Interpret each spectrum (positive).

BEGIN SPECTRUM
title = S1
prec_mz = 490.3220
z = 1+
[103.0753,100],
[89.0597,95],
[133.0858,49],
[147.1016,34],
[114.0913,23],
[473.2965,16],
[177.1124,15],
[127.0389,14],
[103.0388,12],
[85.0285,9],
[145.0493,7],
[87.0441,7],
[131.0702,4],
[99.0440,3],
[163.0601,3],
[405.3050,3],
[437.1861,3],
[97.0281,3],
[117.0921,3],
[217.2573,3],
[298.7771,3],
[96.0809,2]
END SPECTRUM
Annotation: The ion is C21H48NO11+. Likely class: Organooxygen compounds. Observed at 3.0 min.
Annotated peaks: 473.2965 C21H45O11+ (loss of NH3); 177.1124 C8H17O4+; 147.1016 C7H15O3+; 145.0493 C6H9O4+; 133.0858 C6H13O3+; 131.0702 C6H11O3+; 127.0389 C6H7O3+; 103.0753 C5H11O2+; 103.0388 C4H7O3+; 89.0597 C4H9O2+; 87.0441 C4H7O2+; 85.0285 C4H5O2+

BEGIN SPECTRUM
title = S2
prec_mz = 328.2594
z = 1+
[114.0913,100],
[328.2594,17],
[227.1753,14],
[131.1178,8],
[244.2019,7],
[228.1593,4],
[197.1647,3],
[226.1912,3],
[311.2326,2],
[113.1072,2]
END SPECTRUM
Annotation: C17H34N3O3+; most likely C17H33N3O3 as [M+H]+. No structure assigned. Likely class: Fatty Acyls. Observed at 3.0 min.
Annotated peaks: 328.2594 C17H34N3O3+ (precursor); 244.2019 C12H26N3O2+ (loss of C5H8O); 228.1593 C12H22NO3+; 227.1753 C12H23N2O2+; 131.1178 C6H15N2O+; 114.0913 C6H12NO+
Possible structures for C17H33N3O3 [M+H]+ (probability): CCCCC(=O)NCCCCCC(=O)NCCCCCC(N)=O (in silico), p=15%; not listed, p=85%

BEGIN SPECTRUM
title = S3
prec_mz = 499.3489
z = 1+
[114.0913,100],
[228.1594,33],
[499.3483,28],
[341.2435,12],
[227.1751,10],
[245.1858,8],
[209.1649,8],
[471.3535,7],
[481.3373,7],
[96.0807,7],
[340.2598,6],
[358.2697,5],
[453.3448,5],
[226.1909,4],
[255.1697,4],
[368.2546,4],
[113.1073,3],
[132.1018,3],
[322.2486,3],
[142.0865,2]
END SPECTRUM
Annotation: C25H47N4O6+; most likely C25H46N4O6 as [M+H]+. No structure assigned. Likely class: Fatty Acyls. Observed at 3.0 min.
Annotated peaks: 499.3483 C25H47N4O6+ (precursor); 481.3373 C25H45N4O5+ (loss of H2O); 471.3535 C24H47N4O5+ (loss of CO); 453.3448 C24H45N4O4+ (loss of CH2O2); 358.2697 C18H36N3O4+; 341.2435 C18H33N2O4+; 340.2598 C18H34N3O3+; 245.1858 C12H25N2O3+; 228.1594 C12H22NO3+; 227.1751 C12H23N2O2+; 209.1649 C12H21N2O+; 114.0913 C6H12NO+; 96.0807 C6H10N+
Possible structures for C25H46N4O6 [M+H]+ (probability): COC(=O)CCCCC(=O)NCCCCCC(=O)NCCCCCC(=O)NCCCCCC(N)=O (in silico), p=14%; not listed, p=86%

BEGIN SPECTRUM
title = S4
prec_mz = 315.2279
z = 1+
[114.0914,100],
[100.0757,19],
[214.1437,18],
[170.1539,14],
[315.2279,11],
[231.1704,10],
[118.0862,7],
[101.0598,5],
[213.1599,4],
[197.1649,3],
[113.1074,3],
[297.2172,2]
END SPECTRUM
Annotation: C16H31N2O4+; most likely C16H30N2O4 as [M+H]+. No structure assigned. Likely class: Fatty Acyls. Observed at 3.1 min.
Annotated peaks: 315.2279 C16H31N2O4+ (precursor); 231.1704 C11H23N2O3+ (loss of C5H8O); 214.1437 C11H20NO3+; 213.1599 C11H21N2O2+; 170.1539 C10H20NO+; 118.0862 C5H12NO2+; 114.0914 C6H12NO+; 101.0598 C5H9O2+; 100.0757 C5H10NO+

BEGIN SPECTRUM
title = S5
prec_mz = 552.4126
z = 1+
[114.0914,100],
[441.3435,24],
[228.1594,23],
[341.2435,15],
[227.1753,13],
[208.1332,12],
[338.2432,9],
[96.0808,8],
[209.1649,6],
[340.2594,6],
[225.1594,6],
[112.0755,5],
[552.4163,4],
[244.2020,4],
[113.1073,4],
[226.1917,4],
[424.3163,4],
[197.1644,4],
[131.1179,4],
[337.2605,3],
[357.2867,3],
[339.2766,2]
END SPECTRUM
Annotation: The ion is C29H54N5O5+. This ion alone may not settle the call. Observed at 3.1 min.
Annotated peaks: 552.4163 C29H54N5O5+ (precursor); 441.3435 C23H45N4O4+; 341.2435 C18H33N2O4+; 340.2594 C18H34N3O3+; 338.2432 C18H32N3O3+; 244.2020 C12H26N3O2+; 228.1594 C12H22NO3+; 227.1753 C12H23N2O2+; 225.1594 C12H21N2O2+; 209.1649 C12H21N2O+; 208.1332 C12H18NO2+; 114.0914 C6H12NO+; 112.0755 C6H10NO+; 96.0808 C6H10N+

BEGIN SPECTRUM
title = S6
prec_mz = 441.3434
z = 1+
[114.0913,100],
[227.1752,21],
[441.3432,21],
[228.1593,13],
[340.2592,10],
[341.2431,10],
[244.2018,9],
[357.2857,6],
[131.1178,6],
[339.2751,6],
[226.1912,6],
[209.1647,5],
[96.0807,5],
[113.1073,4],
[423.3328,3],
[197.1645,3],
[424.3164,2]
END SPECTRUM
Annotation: Best ion formula, uncertain: C23H45N4O4+. May be an in-source fragment of S5. Observed at 3.2 min.
Annotated peaks: 441.3432 C23H45N4O4+ (precursor); 357.2857 C18H37N4O3+ (loss of C5H8O); 341.2431 C18H33N2O4+; 340.2592 C18H34N3O3+; 339.2751 C18H35N4O2+; 244.2018 C12H26N3O2+; 228.1593 C12H22NO3+; 227.1752 C12H23N2O2+; 226.1912 C12H24N3O+; 209.1647 C12H21N2O+; 131.1178 C6H15N2O+; 114.0913 C6H12NO+; 96.0807 C6H10N+

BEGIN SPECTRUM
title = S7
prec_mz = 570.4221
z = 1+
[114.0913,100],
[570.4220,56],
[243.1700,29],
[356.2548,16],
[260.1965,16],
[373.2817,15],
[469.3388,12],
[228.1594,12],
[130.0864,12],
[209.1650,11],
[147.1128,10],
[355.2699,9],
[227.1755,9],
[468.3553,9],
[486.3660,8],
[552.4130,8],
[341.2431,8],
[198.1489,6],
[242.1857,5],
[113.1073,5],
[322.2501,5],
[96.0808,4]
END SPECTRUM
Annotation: C29H56N5O6+; most likely C29H55N5O6 as [M+H]+. No structure assigned. Likely class: Carboxylic acids and derivatives. Observed at 3.2 min.
Annotated peaks: 570.4220 C29H56N5O6+ (precursor); 552.4130 C29H54N5O5+ (loss of H2O); 486.3660 C24H48N5O5+ (loss of C5H8O); 469.3388 C24H45N4O5+; 468.3553 C24H46N5O4+; 373.2817 C18H37N4O4+; 356.2548 C18H34N3O4+; 355.2699 C18H35N4O3+; 341.2431 C18H33N2O4+; 260.1965 C12H26N3O3+; 243.1700 C12H23N2O3+; 242.1857 C12H24N3O2+; 228.1594 C12H22NO3+; 227.1755 C12H23N2O2+; 209.1650 C12H21N2O+; 198.1489 C11H20NO2+; 147.1128 C6H15N2O2+; 130.0864 C6H12NO2+; 114.0913 C6H12NO+; 113.1073 C6H13N2+; 96.0808 C6H10N+

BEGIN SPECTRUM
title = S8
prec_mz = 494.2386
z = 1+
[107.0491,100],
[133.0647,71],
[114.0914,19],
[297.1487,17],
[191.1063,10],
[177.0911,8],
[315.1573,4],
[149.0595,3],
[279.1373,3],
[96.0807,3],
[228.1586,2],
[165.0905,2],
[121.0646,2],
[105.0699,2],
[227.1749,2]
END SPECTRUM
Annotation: The ion is C25H36NO9+. Likely class: Diarylheptanoids. Observed at 3.3 min.
Annotated peaks: 297.1487 C19H21O3+; 191.1063 C12H15O2+; 177.0911 C11H13O2+; 133.0647 C9H9O+; 107.0491 C7H7O+

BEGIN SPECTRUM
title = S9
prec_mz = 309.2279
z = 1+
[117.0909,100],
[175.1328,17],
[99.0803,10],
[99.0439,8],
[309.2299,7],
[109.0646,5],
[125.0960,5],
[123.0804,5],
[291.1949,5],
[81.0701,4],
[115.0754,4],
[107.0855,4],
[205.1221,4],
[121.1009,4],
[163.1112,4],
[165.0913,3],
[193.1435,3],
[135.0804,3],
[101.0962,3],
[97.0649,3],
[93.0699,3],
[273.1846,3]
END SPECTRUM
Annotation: C15H33O6+; most likely C15H32O6 as [M+H]+. No structure assigned. Likely class: Organooxygen compounds. Observed at 3.3 min.
Annotated peaks: 309.2299 C15H33O6+ (precursor); 175.1328 C9H19O3+; 123.0804 C8H11O+; 117.0909 C6H13O2+; 115.0754 C6H11O2+; 109.0646 C7H9O+; 107.0855 C8H11+; 99.0803 C6H11O+; 99.0439 C5H7O2+; 81.0701 C6H9+
Possible structures for C15H32O6 [M+H]+ (probability): OCCCOCCCOCCCOCCCOCCCO, p=9%; PPG (5), CC(O)COC(C)COC(C)COC(C)COC(C)CO, p=5%; not listed, p=86%

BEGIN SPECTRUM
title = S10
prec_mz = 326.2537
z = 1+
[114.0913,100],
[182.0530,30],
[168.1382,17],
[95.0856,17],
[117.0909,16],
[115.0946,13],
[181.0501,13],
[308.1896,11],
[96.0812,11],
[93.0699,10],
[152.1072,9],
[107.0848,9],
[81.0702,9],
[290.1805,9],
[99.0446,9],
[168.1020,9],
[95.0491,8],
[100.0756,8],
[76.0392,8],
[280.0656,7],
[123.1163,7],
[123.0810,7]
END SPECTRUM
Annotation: The ion is C15H36NO6+. This ion alone may not settle the call. Observed at 3.3 min.
Annotated peaks: 168.1382 C10H18NO+; 168.1020 C9H14NO2+; 152.1072 C9H14NO+; 123.1163 C9H15+; 123.0810 C8H11O+; 117.0909 C6H13O2+; 107.0848 C8H11+; 99.0446 C5H7O2+; 95.0856 C7H11+; 95.0491 C6H7O+; 93.0699 C7H9+; 81.0702 C6H9+

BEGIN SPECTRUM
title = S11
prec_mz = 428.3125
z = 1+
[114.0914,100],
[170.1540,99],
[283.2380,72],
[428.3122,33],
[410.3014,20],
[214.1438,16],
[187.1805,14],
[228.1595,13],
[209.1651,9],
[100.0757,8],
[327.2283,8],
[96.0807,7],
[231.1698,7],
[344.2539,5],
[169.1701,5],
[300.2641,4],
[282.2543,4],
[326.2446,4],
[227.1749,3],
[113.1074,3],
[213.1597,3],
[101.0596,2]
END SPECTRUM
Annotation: C22H42N3O5+; most likely C22H41N3O5 as [M+H]+. No structure assigned. Likely class: Fatty Acyls. Observed at 3.3 min.
Annotated peaks: 428.3122 C22H42N3O5+ (precursor); 410.3014 C22H40N3O4+ (loss of H2O); 344.2539 C17H34N3O4+ (loss of C5H8O); 327.2283 C17H31N2O4+; 300.2641 C16H34N3O2+; 283.2380 C16H31N2O2+; 282.2543 C16H32N3O+; 231.1698 C11H23N2O3+; 228.1595 C12H22NO3+; 214.1438 C11H20NO3+; 209.1651 C12H21N2O+; 187.1805 C10H23N2O+; 170.1540 C10H20NO+; 169.1701 C10H21N2+; 114.0914 C6H12NO+; 100.0757 C5H10NO+; 96.0807 C6H10N+

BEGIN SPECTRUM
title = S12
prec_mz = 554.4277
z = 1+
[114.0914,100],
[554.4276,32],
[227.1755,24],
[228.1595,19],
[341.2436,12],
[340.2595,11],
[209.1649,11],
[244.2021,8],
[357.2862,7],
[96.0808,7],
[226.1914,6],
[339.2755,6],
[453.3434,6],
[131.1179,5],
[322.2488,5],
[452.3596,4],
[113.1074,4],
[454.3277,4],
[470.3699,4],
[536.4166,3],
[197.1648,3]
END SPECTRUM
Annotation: C29H56N5O5+; most likely C29H55N5O5 as [M+H]+. No structure assigned. Observed at 3.3 min.
Annotated peaks: 554.4276 C29H56N5O5+ (precursor); 453.3434 C24H45N4O4+; 452.3596 C24H46N5O3+; 357.2862 C18H37N4O3+; 341.2436 C18H33N2O4+; 340.2595 C18H34N3O3+; 339.2755 C18H35N4O2+; 322.2488 C18H32N3O2+; 244.2021 C12H26N3O2+; 228.1595 C12H22NO3+; 227.1755 C12H23N2O2+; 226.1914 C12H24N3O+; 209.1649 C12H21N2O+; 131.1179 C6H15N2O+; 114.0914 C6H12NO+; 113.1074 C6H13N2+; 96.0808 C6H10N+

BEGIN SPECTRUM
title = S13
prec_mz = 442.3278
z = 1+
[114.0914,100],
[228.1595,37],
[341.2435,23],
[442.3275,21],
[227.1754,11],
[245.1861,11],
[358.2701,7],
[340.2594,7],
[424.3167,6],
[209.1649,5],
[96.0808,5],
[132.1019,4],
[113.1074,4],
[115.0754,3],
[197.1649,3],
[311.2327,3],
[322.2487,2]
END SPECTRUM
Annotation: C23H44N3O5+; most likely C23H43N3O5 as [M+H]+. No structure assigned. Observed at 3.5 min.
Annotated peaks: 442.3275 C23H44N3O5+ (precursor); 424.3167 C23H42N3O4+ (loss of H2O); 358.2701 C18H36N3O4+ (loss of C5H8O); 341.2435 C18H33N2O4+; 340.2594 C18H34N3O3+; 245.1861 C12H25N2O3+; 228.1595 C12H22NO3+; 227.1754 C12H23N2O2+; 209.1649 C12H21N2O+; 114.0914 C6H12NO+; 96.0808 C6H10N+

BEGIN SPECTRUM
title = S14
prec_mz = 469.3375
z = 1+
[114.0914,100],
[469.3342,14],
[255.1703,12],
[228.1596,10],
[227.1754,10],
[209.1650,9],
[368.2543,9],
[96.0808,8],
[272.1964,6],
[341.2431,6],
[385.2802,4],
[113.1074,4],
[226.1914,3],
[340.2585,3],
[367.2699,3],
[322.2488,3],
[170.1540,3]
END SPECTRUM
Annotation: C24H45N4O5+; most likely C24H44N4O5 as [M+H]+. No structure assigned. Likely class: Fatty Acyls. Observed at 3.5 min.
Annotated peaks: 469.3342 C24H45N4O5+ (precursor); 385.2802 C19H37N4O4+ (loss of C5H8O); 368.2543 C19H34N3O4+; 341.2431 C18H33N2O4+; 272.1964 C13H26N3O3+; 255.1703 C13H23N2O3+; 228.1596 C12H22NO3+; 227.1754 C12H23N2O2+; 209.1650 C12H21N2O+; 114.0914 C6H12NO+; 96.0808 C6H10N+
Possible structures for C24H44N4O5 [M+H]+ (probability): CC(=O)CCCC(=O)NCCCCCC(=O)NCCCCCC(=O)NCCCCCC(N)=O (in silico), p=12%; not listed, p=88%

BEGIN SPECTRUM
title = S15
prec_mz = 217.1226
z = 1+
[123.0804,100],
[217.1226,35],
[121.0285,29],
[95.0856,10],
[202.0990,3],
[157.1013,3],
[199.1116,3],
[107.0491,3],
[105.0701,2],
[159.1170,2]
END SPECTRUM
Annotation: The ion is C14H17O2+. Observed at 3.7 min.
Annotated peaks: 217.1226 C14H17O2+ (precursor); 123.0804 C8H11O+ (loss of C6H6O); 121.0285 C7H5O2+ (loss of C7H12); 95.0856 C7H11+

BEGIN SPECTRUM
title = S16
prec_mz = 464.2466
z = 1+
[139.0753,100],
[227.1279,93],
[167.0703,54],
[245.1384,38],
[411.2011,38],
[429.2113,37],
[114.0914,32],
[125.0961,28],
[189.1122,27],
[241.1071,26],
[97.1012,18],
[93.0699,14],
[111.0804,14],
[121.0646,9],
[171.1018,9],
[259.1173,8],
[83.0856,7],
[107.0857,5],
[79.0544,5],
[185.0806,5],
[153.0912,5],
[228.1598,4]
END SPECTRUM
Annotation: The ion is C21H38NO10+. Observed at 3.8 min.
Annotated peaks: 429.2113 C21H33O9+ (loss of H2O + NH3); 411.2011 C21H31O8+ (loss of 2 H2O + NH3); 259.1173 C12H19O6+; 245.1384 C12H21O5+; 241.1071 C12H17O5+; 227.1279 C12H19O4+; 189.1122 C9H17O4+; 185.0806 C9H13O4+; 171.1018 C9H15O3+; 167.0703 C9H11O3+; 153.0912 C9H13O2+; 139.0753 C8H11O2+; 121.0646 C8H9O+; 111.0804 C7H11O+; 107.0857 C8H11+; 97.1012 C7H13+; 93.0699 C7H9+; 83.0856 C6H11+; 79.0544 C6H7+

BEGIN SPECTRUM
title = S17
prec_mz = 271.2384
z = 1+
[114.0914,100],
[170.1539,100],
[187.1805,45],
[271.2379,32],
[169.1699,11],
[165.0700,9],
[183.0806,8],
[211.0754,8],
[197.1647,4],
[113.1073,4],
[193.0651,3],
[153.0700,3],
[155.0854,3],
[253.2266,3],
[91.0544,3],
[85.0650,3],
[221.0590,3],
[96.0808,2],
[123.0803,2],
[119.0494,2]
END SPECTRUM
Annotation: C15H31N2O2+; most likely C15H30N2O2 as [M+H]+. No structure assigned. Likely class: Fatty Acyls. Observed at 3.8 min.
Annotated peaks: 271.2379 C15H31N2O2+ (precursor); 197.1647 C11H21N2O+ (loss of C4H10O); 187.1805 C10H23N2O+ (loss of C5H8O); 170.1539 C10H20NO+; 169.1699 C10H21N2+; 114.0914 C6H12NO+
Possible structures for C15H30N2O2 [M+H]+ (probability): CC(C)CNC(=O)CCCCCNC(=O)CC(C)C (in silico), p=8%; CCCCNC(=O)CCCCCNC(=O)CCCC (in silico), p=4%; not listed, p=88%

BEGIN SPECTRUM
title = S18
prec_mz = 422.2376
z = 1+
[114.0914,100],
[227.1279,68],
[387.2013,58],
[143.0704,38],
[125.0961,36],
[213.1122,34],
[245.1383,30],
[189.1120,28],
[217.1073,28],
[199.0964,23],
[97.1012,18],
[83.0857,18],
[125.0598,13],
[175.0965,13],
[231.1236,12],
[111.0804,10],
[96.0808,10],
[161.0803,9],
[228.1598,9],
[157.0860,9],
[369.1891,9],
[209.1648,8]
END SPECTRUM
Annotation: The ion is C19H36NO9+. Likely class: Glycerolipids. Observed at 3.9 min.
Annotated peaks: 387.2013 C19H31O8+ (loss of H2O + NH3); 245.1383 C12H21O5+; 231.1236 C11H19O5+; 228.1598 C12H22NO3+; 227.1279 C12H19O4+; 217.1073 C10H17O5+; 213.1122 C11H17O4+; 199.0964 C10H15O4+; 189.1120 C9H17O4+; 175.0965 C8H15O4+; 161.0803 C7H13O4+; 157.0860 C8H13O3+; 143.0704 C7H11O3+; 125.0598 C7H9O2+; 111.0804 C7H11O+; 97.1012 C7H13+; 83.0857 C6H11+

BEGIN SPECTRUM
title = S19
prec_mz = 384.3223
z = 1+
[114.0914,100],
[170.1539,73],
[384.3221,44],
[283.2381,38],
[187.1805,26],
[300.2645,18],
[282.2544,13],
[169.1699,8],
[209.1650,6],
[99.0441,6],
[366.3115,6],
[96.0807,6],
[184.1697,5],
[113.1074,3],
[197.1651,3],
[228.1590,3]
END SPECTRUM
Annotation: C21H42N3O3+; most likely C21H41N3O3 as [M+H]+. No structure assigned. Likely class: Fatty Acyls. Observed at 3.9 min.
Annotated peaks: 384.3221 C21H42N3O3+ (precursor); 366.3115 C21H40N3O2+ (loss of H2O); 300.2645 C16H34N3O2+ (loss of C5H8O); 283.2381 C16H31N2O2+; 282.2544 C16H32N3O+; 209.1650 C12H21N2O+; 187.1805 C10H23N2O+; 184.1697 C11H22NO+; 170.1539 C10H20NO+; 169.1699 C10H21N2+; 114.0914 C6H12NO+; 99.0441 C5H7O2+; 96.0807 C6H10N+

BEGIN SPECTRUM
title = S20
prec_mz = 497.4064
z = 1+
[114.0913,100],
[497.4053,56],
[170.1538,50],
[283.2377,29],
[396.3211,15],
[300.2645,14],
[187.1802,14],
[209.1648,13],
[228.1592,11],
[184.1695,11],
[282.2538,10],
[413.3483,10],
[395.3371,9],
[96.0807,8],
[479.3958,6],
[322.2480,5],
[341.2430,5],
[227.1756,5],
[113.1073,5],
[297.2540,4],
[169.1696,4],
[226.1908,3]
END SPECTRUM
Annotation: C27H53N4O4+; most likely C27H52N4O4 as [M+H]+. No structure assigned. Likely class: Fatty Acyls. Observed at 4.0 min.
Annotated peaks: 497.4053 C27H53N4O4+ (precursor); 479.3958 C27H51N4O3+ (loss of H2O); 413.3483 C22H45N4O3+ (loss of C5H8O); 396.3211 C22H42N3O3+; 395.3371 C22H43N4O2+; 341.2430 C18H33N2O4+; 322.2480 C18H32N3O2+; 300.2645 C16H34N3O2+; 297.2540 C17H33N2O2+; 283.2377 C16H31N2O2+; 282.2538 C16H32N3O+; 228.1592 C12H22NO3+; 227.1756 C12H23N2O2+; 209.1648 C12H21N2O+; 187.1802 C10H23N2O+; 184.1695 C11H22NO+; 170.1538 C10H20NO+; 114.0913 C6H12NO+; 113.1073 C6H13N2+; 96.0807 C6H10N+

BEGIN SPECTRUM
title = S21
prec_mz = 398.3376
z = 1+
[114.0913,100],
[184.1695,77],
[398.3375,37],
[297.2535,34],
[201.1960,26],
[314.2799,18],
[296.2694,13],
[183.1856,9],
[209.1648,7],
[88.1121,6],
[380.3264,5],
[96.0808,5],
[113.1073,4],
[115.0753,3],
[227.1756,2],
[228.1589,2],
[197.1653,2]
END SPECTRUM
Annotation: C22H44N3O3+; most likely C22H43N3O3 as [M+H]+. No structure assigned. Likely class: Fatty Acyls. Observed at 4.2 min.
Annotated peaks: 398.3375 C22H44N3O3+ (precursor); 380.3264 C22H42N3O2+ (loss of H2O); 314.2799 C17H36N3O2+ (loss of C5H8O); 297.2535 C17H33N2O2+; 296.2694 C17H34N3O+; 209.1648 C12H21N2O+; 201.1960 C11H25N2O+; 184.1695 C11H22NO+; 183.1856 C11H23N2+; 114.0913 C6H12NO+; 113.1073 C6H13N2+; 96.0808 C6H10N+; 88.1121 C5H14N+

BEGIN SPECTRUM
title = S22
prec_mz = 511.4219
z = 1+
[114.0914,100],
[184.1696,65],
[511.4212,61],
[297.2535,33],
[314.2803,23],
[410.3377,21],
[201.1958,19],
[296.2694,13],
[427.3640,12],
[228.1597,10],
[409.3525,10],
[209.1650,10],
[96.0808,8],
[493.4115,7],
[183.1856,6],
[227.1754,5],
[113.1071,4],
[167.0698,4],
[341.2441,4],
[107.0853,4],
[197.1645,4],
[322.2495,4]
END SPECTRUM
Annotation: C28H55N4O4+; most likely C28H54N4O4 as [M+H]+. No structure assigned. Likely class: Fatty Acyls. Observed at 4.2 min.
Annotated peaks: 511.4212 C28H55N4O4+ (precursor); 493.4115 C28H53N4O3+ (loss of H2O); 427.3640 C23H47N4O3+ (loss of C5H8O); 410.3377 C23H44N3O3+; 409.3525 C23H45N4O2+; 314.2803 C17H36N3O2+; 297.2535 C17H33N2O2+; 296.2694 C17H34N3O+; 228.1597 C12H22NO3+; 227.1754 C12H23N2O2+; 209.1650 C12H21N2O+; 201.1958 C11H25N2O+; 184.1696 C11H22NO+; 183.1856 C11H23N2+; 167.0698 C9H11O3+; 114.0914 C6H12NO+; 113.1071 C6H13N2+; 96.0808 C6H10N+

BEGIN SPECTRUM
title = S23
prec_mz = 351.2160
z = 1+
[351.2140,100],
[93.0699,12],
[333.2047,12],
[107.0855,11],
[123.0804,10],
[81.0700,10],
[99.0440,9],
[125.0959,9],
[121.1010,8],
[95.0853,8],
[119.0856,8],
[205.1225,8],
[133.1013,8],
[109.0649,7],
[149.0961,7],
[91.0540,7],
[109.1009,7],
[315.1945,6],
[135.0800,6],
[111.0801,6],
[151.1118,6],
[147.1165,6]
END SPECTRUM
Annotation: Unknown. Observed at 4.3 min.

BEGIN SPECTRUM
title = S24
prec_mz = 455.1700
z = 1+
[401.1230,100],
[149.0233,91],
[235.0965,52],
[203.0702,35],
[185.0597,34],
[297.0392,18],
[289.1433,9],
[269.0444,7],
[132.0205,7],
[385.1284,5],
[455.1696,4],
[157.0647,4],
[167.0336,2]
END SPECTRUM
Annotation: C25H27O8+; most likely C25H26O8 as [M+H]+. No structure assigned. Observed at 5.2 min.
Annotated peaks: 455.1696 C25H27O8+ (precursor); 401.1230 C21H21O8+ (loss of C4H6); 385.1284 C21H21O7+ (loss of C4H6O); 297.0392 C16H9O6+; 289.1433 C17H21O4+; 269.0444 C15H9O5+; 235.0965 C13H15O4+; 203.0702 C12H11O3+; 185.0597 C12H9O2+; 149.0233 C8H5O3+
Possible structures for C25H26O8 [M+H]+ (probability): O=C1OCCCCCOC(=O)c2ccc(cc2)C(=O)OCCCCOC(=O)c2ccc1cc2 (in silico), p=16%; not listed, p=84%

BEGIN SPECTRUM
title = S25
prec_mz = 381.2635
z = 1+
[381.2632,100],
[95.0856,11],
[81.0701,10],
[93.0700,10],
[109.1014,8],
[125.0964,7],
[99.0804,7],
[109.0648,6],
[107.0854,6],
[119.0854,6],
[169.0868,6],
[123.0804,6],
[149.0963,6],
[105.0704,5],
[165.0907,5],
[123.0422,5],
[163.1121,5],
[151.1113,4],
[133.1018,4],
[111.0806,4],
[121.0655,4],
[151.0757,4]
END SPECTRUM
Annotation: The ion is C22H37O5+. Observed at 5.5 min.
Annotated peaks: 381.2632 C22H37O5+ (precursor); 169.0868 C9H13O3+; 165.0907 C10H13O2+; 163.1121 C11H15O+; 151.1113 C10H15O+; 151.0757 C9H11O2+; 149.0963 C10H13O+; 133.1018 C10H13+; 123.0804 C8H11O+; 121.0655 C8H9O+; 119.0854 C9H11+; 111.0806 C7H11O+; 109.1014 C8H13+; 109.0648 C7H9O+; 107.0854 C8H11+; 105.0704 C8H9+; 99.0804 C6H11O+; 95.0856 C7H11+; 93.0700 C7H9+; 81.0701 C6H9+

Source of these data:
Study organism: Homo sapiens
Instrument: Q Exactive
Extract: ethanol
Material: surface swab
Setting: house
Dataset: Homechem LCMS data
